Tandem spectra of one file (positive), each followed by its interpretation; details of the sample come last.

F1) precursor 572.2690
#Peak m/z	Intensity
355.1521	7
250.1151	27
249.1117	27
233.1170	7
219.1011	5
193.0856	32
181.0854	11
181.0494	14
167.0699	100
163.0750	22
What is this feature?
Ion C27H42NO12+, likely [M+NH4]+ of C27H38O12; structure open. Confidence 0.99. Eluted at 7.8 min.
Ranked candidates for C27H38O12 [M+NH4]+: Ssioriside, COc1cc(CC(CO)C(COC2OCC(O)C(O)C2O)Cc2cc(OC)c(O)c(OC)c2)cc(OC)c1O: 0.44; other: 0.56
Peak assignments: m/z 163.0750 C10H11O2+; m/z 167.0699 C9H11O3+; m/z 181.0494 C9H9O4+; m/z 181.0854 C10H13O3+; m/z 193.0856 C11H13O3+; m/z 219.1011 C13H15O3+; m/z 233.1170 C14H17O3+; m/z 249.1117 C14H17O4+

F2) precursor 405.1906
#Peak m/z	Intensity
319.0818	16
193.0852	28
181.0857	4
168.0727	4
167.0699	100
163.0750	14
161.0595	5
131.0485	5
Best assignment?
Ion formula C22H29O7+; adduct and structure open. Confidence 1.00. Eluted at 7.8 min.
Peak assignments: m/z 131.0485 C9H7O+; m/z 161.0595 C10H9O2+; m/z 163.0750 C10H11O2+; m/z 167.0699 C9H11O3+; m/z 181.0857 C10H13O3+; m/z 193.0852 C11H13O3+; m/z 319.0818 C16H15O7+ (C6H14 lost)

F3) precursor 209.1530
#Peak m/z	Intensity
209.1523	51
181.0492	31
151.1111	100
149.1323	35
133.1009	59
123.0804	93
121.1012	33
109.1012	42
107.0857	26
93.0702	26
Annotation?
Ion formula C13H21O2+; adduct and structure open. Confidence 1.00. Eluted at 7.8 min.
Peak assignments: m/z 93.0702 C7H9+; m/z 107.0857 C8H11+; m/z 109.1012 C8H13+; m/z 121.1012 C9H13+ (C4H8O2 lost); m/z 123.0804 C8H11O+ (C5H10O lost); m/z 133.1009 C10H13+ (C3H8O2 lost); m/z 149.1323 C11H17+ (C2H4O2 lost); m/z 151.1111 C10H15O+ (C3H6O lost); m/z 209.1523 C13H21O2+ (precursor)

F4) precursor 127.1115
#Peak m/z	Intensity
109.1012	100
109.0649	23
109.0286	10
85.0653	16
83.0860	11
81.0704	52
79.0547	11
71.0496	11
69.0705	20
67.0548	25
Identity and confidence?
Ion formula C8H15O+; adduct and structure open. Confidence 1.00. Eluted at 7.8 min.
Peak assignments: m/z 67.0548 C5H7+ (C3H8O lost); m/z 69.0705 C5H9+ (C3H6O lost); m/z 71.0496 C4H7O+ (C4H8 lost); m/z 79.0547 C6H7+ (C2H8O lost); m/z 81.0704 C6H9+ (C2H6O lost); m/z 83.0860 C6H11+ (C2H4O lost); m/z 85.0653 C5H9O+ (C3H6 lost); m/z 109.1012 C8H13+ (H2O lost)

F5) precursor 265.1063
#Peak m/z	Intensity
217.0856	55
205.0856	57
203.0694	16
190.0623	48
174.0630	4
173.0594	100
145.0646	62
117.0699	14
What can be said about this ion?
Ion formula C14H17O5+; adduct and structure open. Confidence 1.00. Eluted at 7.8 min.
Peak assignments: m/z 117.0699 C9H9+; m/z 145.0646 C10H9O+; m/z 173.0594 C11H9O2+ (C3H8O3 lost); m/z 190.0623 C11H10O3+•; m/z 203.0694 C12H11O3+ (C2H6O2 lost); m/z 205.0856 C12H13O3+ (C2H4O2 lost); m/z 217.0856 C13H13O3+ (CH4O2 lost)

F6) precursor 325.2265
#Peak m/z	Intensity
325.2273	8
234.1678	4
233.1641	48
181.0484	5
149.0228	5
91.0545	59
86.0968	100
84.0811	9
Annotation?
C21H29N2O, seen as [M]+. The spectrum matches Denatonium, CC[N+](CC)(CC(=O)Nc1c(C)cccc1C)Cc1ccccc1 (MSI level 2). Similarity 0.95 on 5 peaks. Eluted at 7.8 min.
Peak assignments: m/z 84.0811 C5H10N+; m/z 86.0968 C5H12N+; m/z 91.0545 C7H7+ benzyl/tropylium; m/z 233.1641 C14H21N2O+ (C7H8 lost); m/z 325.2273 C21H29N2O+ (precursor)

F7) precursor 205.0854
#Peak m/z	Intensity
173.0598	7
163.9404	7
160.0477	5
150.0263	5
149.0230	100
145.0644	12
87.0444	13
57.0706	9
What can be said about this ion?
Ion formula C12H13O3+; adduct and structure open. Confidence 1.00. Eluted at 7.9 min.
Peak assignments: m/z 57.0706 C4H9+; m/z 87.0444 C4H7O2+; m/z 145.0644 C10H9O+ (C2H4O2 lost); m/z 149.0230 C8H5O3+ (C4H8 lost); m/z 173.0598 C11H9O2+ (CH4O lost)

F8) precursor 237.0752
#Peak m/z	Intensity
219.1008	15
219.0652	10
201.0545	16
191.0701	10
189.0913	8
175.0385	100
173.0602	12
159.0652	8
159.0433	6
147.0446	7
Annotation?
Ion C12H13O5+, likely [M+H]+ of C12H12O5; structure open. Confidence 0.86. Eluted at 8.0 min.
Peak assignments: m/z 147.0446 C9H7O2+ (C3H6O3 lost); m/z 159.0433 C10H7O2+ (C2H6O3 lost); m/z 173.0602 C11H9O2+ (CH2O2 + H2O lost); m/z 175.0385 C10H7O3+ (C2H6O2 lost); m/z 191.0701 C11H11O3+ (CH2O2 lost); m/z 201.0545 C12H9O3+ (2 H2O lost); m/z 219.0652 C12H11O4+ (H2O lost)

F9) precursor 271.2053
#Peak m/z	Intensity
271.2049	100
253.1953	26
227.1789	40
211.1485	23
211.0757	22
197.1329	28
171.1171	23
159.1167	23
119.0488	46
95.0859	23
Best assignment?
Ion formula C19H27O+; adduct and structure open. Confidence 1.00. Eluted at 8.0 min.
Peak assignments: m/z 95.0859 C7H11+; m/z 119.0488 C8H7O+; m/z 159.1167 C12H15+; m/z 171.1171 C13H15+; m/z 197.1329 C15H17+ (C4H10O lost); m/z 211.1485 C16H19+ (C3H8O lost); m/z 227.1789 C17H23+ (C2H4O lost); m/z 253.1953 C19H25+ (H2O lost); m/z 271.2049 C19H27O+ (precursor)

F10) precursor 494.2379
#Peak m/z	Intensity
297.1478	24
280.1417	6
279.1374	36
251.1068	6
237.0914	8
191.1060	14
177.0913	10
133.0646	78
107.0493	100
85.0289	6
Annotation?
Ion C25H36NO9+, likely [M+NH4]+ of C25H32O9; structure open. Confidence 0.98. Eluted at 8.0 min.
Ranked candidates for C25H32O9 [M+NH4]+: O=C(CCc1ccc(O)cc1)CC(CCc1ccc(O)cc1)OC1OC(CO)C(O)C(O)C1O: 0.30; other: 0.70
Peak assignments: m/z 85.0289 C4H5O2+; m/z 107.0493 C7H7O+; m/z 133.0646 C9H9O+; m/z 177.0913 C11H13O2+; m/z 191.1060 C12H15O2+; m/z 237.0914 C16H13O2+; m/z 251.1068 C17H15O2+; m/z 297.1478 C19H21O3+

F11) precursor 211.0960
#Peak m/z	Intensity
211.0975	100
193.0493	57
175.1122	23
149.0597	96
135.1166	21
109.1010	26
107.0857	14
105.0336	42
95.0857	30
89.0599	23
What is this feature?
Ion C11H15O4+, likely [M+H]+ of C11H14O4; structure open. Confidence 0.98. Eluted at 8.0 min.
Ranked candidates for C11H14O4 [M+H]+: 2-(2-Hydroxyethoxy)ethyl benzoate, O=C(OCCOCCO)c1ccccc1: 0.33; other: 0.67
Peak assignments: m/z 89.0599 C4H9O2+; m/z 95.0857 C7H11+; m/z 105.0336 C7H5O+; m/z 107.0857 C8H11+; m/z 109.1010 C8H13+; m/z 149.0597 C9H9O2+ (C2H6O2 lost); m/z 211.0975 C11H15O4+ (precursor)

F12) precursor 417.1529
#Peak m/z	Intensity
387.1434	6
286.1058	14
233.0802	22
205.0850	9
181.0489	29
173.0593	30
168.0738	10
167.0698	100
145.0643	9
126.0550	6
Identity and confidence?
Ion formula C22H25O8+; adduct and structure open. Confidence 0.99. Eluted at 8.0 min.
Ranked candidates for C22H26O9 [M+H-H2O]+: Ciwujiatone, COc1cc(C(=O)C2COC(c3cc(OC)c(O)c(OC)c3)C2CO)cc(OC)c1O: 0.34; other: 0.66
Peak assignments: m/z 145.0643 C10H9O+; m/z 167.0698 C9H11O3+; m/z 173.0593 C11H9O2+; m/z 181.0489 C9H9O4+; m/z 205.0850 C12H13O3+; m/z 233.0802 C13H13O4+; m/z 286.1058 C13H18O7+•; m/z 387.1434 C21H23O7+ (CH2O lost)

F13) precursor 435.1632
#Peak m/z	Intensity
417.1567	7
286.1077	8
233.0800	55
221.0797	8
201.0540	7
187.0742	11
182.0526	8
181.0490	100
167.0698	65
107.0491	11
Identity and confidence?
Ion C22H27O9+, likely [M+H]+ of C22H26O9; structure open. Class: Furanoid lignans. Confidence 0.97. Eluted at 8.0 min.
Ranked candidates for C22H26O9 [M+H]+: Ciwujiatone, COc1cc(C(=O)C2COC(c3cc(OC)c(O)c(OC)c3)C2CO)cc(OC)c1O: 0.45; COc1cc(C2OCC3C2COC3(O)c2cc(OC)c(O)c(OC)c2)cc(OC)c1O (in silico): 0.03; other: 0.52
Peak assignments: m/z 107.0491 C7H7O+; m/z 167.0698 C9H11O3+; m/z 181.0490 C9H9O4+; m/z 201.0540 C12H9O3+; m/z 233.0800 C13H13O4+

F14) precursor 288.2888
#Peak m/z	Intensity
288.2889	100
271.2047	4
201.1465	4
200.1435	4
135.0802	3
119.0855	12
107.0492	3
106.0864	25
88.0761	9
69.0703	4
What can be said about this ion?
Ion formula C17H38NO2+; adduct and structure open. Confidence 0.95. Eluted at 8.1 min.
Peak assignments: m/z 69.0703 C5H9+; m/z 88.0761 C4H10NO+; m/z 106.0864 C4H12NO2+; m/z 288.2889 C17H38NO2+ (precursor)

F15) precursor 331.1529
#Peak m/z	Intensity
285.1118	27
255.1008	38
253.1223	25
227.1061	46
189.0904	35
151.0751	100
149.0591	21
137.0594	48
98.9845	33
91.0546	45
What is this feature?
Ion formula C19H23O5+; adduct and structure open. Confidence 1.00. Eluted at 8.1 min.
Peak assignments: m/z 91.0546 C7H7+; m/z 137.0594 C8H9O2+; m/z 149.0591 C9H9O2+; m/z 151.0751 C9H11O2+; m/z 189.0904 C12H13O2+; m/z 227.1061 C15H15O2+; m/z 253.1223 C17H17O2+ (C2H6O3 lost); m/z 255.1008 C16H15O3+ (C3H8O2 lost); m/z 285.1118 C17H17O4+ (C2H6O lost)

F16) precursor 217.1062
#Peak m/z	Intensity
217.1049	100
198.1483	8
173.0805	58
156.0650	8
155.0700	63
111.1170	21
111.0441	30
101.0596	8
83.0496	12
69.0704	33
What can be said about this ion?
Unknown. Eluted at 8.1 min.

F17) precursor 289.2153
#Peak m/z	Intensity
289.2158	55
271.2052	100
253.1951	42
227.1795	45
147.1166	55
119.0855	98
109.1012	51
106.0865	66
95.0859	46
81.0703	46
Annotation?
Ion formula C19H29O2+; adduct and structure open. Confidence 1.00. Eluted at 8.2 min.
Peak assignments: m/z 81.0703 C6H9+; m/z 95.0859 C7H11+; m/z 109.1012 C8H13+; m/z 119.0855 C9H11+; m/z 147.1166 C11H15+; m/z 227.1795 C17H23+ (C2H6O2 lost); m/z 253.1951 C19H25+ (2 H2O lost); m/z 271.2052 C19H27O+ (H2O lost); m/z 289.2158 C19H29O2+ (precursor)

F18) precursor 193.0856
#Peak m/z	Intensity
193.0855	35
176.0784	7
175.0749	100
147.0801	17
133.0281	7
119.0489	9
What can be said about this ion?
Ion C11H13O3+, likely [M+H]+ of C11H12O3; structure open. Confidence 0.95. Eluted at 8.2 min.
Peak assignments: m/z 119.0489 C8H7O+ (C3H6O2 lost); m/z 133.0281 C8H5O2+ (C3H8O lost); m/z 147.0801 C10H11O+ (CH2O2 lost); m/z 175.0749 C11H11O2+ (H2O lost); m/z 193.0855 C11H13O3+ (precursor)

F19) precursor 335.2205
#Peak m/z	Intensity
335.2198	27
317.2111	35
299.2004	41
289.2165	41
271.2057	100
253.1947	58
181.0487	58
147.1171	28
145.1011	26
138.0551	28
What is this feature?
Ion formula C20H31O4+; adduct and structure open. Confidence 1.00. Eluted at 8.2 min.
Peak assignments: m/z 145.1011 C11H13+; m/z 147.1171 C11H15+; m/z 181.0487 C9H9O4+; m/z 253.1947 C19H25+ (CH6O4 lost); m/z 271.2057 C19H27O+ (CH2O2 + H2O lost); m/z 289.2165 C19H29O2+ (CH2O2 lost); m/z 299.2004 C20H27O2+ (2 H2O lost); m/z 317.2111 C20H29O3+ (H2O lost); m/z 335.2198 C20H31O4+ (precursor)

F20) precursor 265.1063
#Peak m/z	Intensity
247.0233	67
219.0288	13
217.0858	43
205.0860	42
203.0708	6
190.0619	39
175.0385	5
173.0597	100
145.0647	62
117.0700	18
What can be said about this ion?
Ion formula C14H17O5+; adduct and structure open. Confidence 1.00. Eluted at 8.2 min.
Peak assignments: m/z 117.0700 C9H9+; m/z 145.0647 C10H9O+; m/z 173.0597 C11H9O2+ (C3H8O3 lost); m/z 175.0385 C10H7O3+ (C4H10O2 lost); m/z 190.0619 C11H10O3+•; m/z 203.0708 C12H11O3+ (C2H6O2 lost); m/z 205.0860 C12H13O3+ (C2H4O2 lost); m/z 217.0858 C13H13O3+ (CH4O2 lost)

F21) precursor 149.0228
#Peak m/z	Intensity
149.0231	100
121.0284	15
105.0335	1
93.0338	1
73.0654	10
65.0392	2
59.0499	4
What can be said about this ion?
Ion formula C8H5O3+; adduct and structure open. Possibly formed in the source. Confidence 1.00. Eluted at 8.3 min.
Peak assignments: m/z 65.0392 C5H5+ (C3O3 lost); m/z 93.0338 C6H5O+ (C2O2 lost); m/z 105.0335 C7H5O+ (CO2 lost); m/z 121.0284 C7H5O2+ (CO lost); m/z 149.0231 C8H5O3+ (precursor)

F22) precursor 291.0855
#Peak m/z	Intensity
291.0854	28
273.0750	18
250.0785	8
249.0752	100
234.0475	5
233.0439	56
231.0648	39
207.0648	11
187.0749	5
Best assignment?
Neutral formula C15H14O6 ([M+H]+); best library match Fonsecin, SMILES COc1cc(O)cc2cc3c(c(O)c12)C(=O)CC(C)(O)O3. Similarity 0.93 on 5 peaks. Eluted at 8.3 min.
Peak assignments: m/z 207.0648 C11H11O4+ (C4H4O2 lost); m/z 231.0648 C13H11O4+ (C2H4O2 lost); m/z 233.0439 C12H9O5+ (C3H6O lost); m/z 249.0752 C13H13O5+ (C2H2O lost); m/z 273.0750 C15H13O5+ (H2O lost); m/z 291.0854 C15H15O6+ (precursor)

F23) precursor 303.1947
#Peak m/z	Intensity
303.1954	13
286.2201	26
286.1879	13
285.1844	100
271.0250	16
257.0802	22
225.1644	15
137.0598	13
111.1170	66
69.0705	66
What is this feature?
Ion formula C19H27O3+; adduct and structure open. Confidence 1.00. Eluted at 8.4 min.
Peak assignments: m/z 69.0705 C5H9+; m/z 111.1170 C8H15+; m/z 137.0598 C8H9O2+; m/z 225.1644 C17H21+ (C2H6O3 lost); m/z 285.1844 C19H25O2+ (H2O lost); m/z 303.1954 C19H27O3+ (precursor)

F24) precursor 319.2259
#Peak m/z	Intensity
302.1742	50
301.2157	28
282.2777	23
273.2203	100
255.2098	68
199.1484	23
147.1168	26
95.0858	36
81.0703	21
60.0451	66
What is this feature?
Ion formula C20H31O3+; adduct and structure open. Confidence 1.00. Eluted at 8.4 min.
Ranked candidates: Isosteviol, CC12CCC3C(CCC4C(C)(C(=O)O)CCCC34C)(CC1=O)C2 as [M+H]+: 0.25; C=C1CCC2C(C)(C(=O)O)CCCC2(C)C1CCC(=CCO)CO as [M+H-H2O]+: 0.05; Steviol, C=C1CC23CCC4C(C)(C(=O)O)CCCC4(C)C2CCC1(O)C3 as [M+H]+: 0.04; other: 0.66
Peak assignments: m/z 81.0703 C6H9+; m/z 95.0858 C7H11+; m/z 147.1168 C11H15+; m/z 199.1484 C15H19+; m/z 255.2098 C19H27+ (CH2O2 + H2O lost); m/z 273.2203 C19H29O+ (CH2O2 lost); m/z 301.2157 C20H29O2+ (H2O lost)

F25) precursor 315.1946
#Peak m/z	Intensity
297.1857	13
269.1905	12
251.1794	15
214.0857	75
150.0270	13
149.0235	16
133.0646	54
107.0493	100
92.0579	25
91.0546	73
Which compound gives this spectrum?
Ion formula C20H27O3+; adduct and structure open. Confidence 1.00. Eluted at 8.4 min.
Peak assignments: m/z 91.0546 C7H7+; m/z 107.0493 C7H7O+; m/z 133.0646 C9H9O+; m/z 149.0235 C8H5O3+; m/z 251.1794 C19H23+ (CH2O2 + H2O lost); m/z 269.1905 C19H25O+ (CH2O2 lost); m/z 297.1857 C20H25O2+ (H2O lost)

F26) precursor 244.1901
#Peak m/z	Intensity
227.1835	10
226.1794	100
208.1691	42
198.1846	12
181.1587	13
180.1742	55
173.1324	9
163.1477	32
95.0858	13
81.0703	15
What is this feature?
Ion C13H26NO3+, likely [M+H]+ of C13H25NO3; structure open. Confidence 0.98. Eluted at 8.5 min.
Ranked candidates for C13H25NO3 [M+H]+: 13-amino-13-oxotridecanoic acid, NC(=O)CCCCCCCCCCCC(=O)O (in silico): 0.21; other: 0.79
Peak assignments: m/z 81.0703 C6H9+; m/z 95.0858 C7H11+; m/z 163.1477 C12H19+ (CH7NO3 lost); m/z 173.1324 C13H17+ (H9NO3 lost); m/z 180.1742 C12H22N+ (CH2O2 + H2O lost); m/z 181.1587 C12H21O+ (CH5NO2 lost); m/z 198.1846 C12H24NO+ (CH2O2 lost); m/z 208.1691 C13H22NO+ (2 H2O lost); m/z 226.1794 C13H24NO2+ (H2O lost)

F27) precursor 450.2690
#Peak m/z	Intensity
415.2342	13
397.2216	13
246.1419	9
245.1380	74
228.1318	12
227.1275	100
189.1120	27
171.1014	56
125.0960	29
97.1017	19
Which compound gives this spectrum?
Ion formula probably C21H40NO9+. Eluted at 8.6 min.
Peak assignments: m/z 97.1017 C7H13+; m/z 125.0960 C8H13O+; m/z 171.1014 C9H15O3+; m/z 189.1120 C9H17O4+; m/z 227.1275 C12H19O4+; m/z 245.1380 C12H21O5+; m/z 397.2216 C21H33O7+ (2 H2O + NH3 lost); m/z 415.2342 C21H35O8+ (H2O + NH3 lost)

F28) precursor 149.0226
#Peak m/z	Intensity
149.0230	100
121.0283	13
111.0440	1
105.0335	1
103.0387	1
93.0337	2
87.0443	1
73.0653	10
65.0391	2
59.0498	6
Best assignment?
Ion formula C8H5O3+; adduct and structure open. Confidence 1.00. Eluted at 8.6 min.
Peak assignments: m/z 65.0391 C5H5+ (C3O3 lost); m/z 93.0337 C6H5O+ (C2O2 lost); m/z 105.0335 C7H5O+ (CO2 lost); m/z 121.0283 C7H5O2+ (CO lost); m/z 149.0230 C8H5O3+ (precursor)

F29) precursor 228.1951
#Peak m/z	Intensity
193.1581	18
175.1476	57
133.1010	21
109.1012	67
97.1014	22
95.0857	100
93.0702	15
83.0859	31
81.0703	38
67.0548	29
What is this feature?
Ion formula C13H26NO2+; adduct and structure open. Confidence 1.00. Eluted at 8.8 min.
Peak assignments: m/z 67.0548 C5H7+; m/z 81.0703 C6H9+; m/z 83.0859 C6H11+; m/z 93.0702 C7H9+; m/z 95.0857 C7H11+; m/z 97.1014 C7H13+; m/z 109.1012 C8H13+; m/z 133.1010 C10H13+ (C3H13NO2 lost); m/z 175.1476 C13H19+ (2 H2O + NH3 lost); m/z 193.1581 C13H21O+ (H2O + NH3 lost)

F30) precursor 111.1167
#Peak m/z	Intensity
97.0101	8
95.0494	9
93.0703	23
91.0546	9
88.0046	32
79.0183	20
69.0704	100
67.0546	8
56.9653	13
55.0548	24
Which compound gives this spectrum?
Ion formula C8H15+; adduct and structure open. Confidence 1.00. Eluted at 9.0 min.
Peak assignments: m/z 55.0548 C4H7+ (C4H8 lost); m/z 67.0546 C5H7+ (C3H8 lost); m/z 69.0704 C5H9+ (C3H6 lost)

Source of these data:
Listed for the study as a whole: Bacteria, Fungi
Mass spectrometer: Q Exactive Plus
Study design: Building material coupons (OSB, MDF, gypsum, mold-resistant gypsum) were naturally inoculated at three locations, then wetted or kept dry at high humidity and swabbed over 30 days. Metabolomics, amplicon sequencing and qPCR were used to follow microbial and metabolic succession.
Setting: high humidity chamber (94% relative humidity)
Material: building material coupon swab
Title: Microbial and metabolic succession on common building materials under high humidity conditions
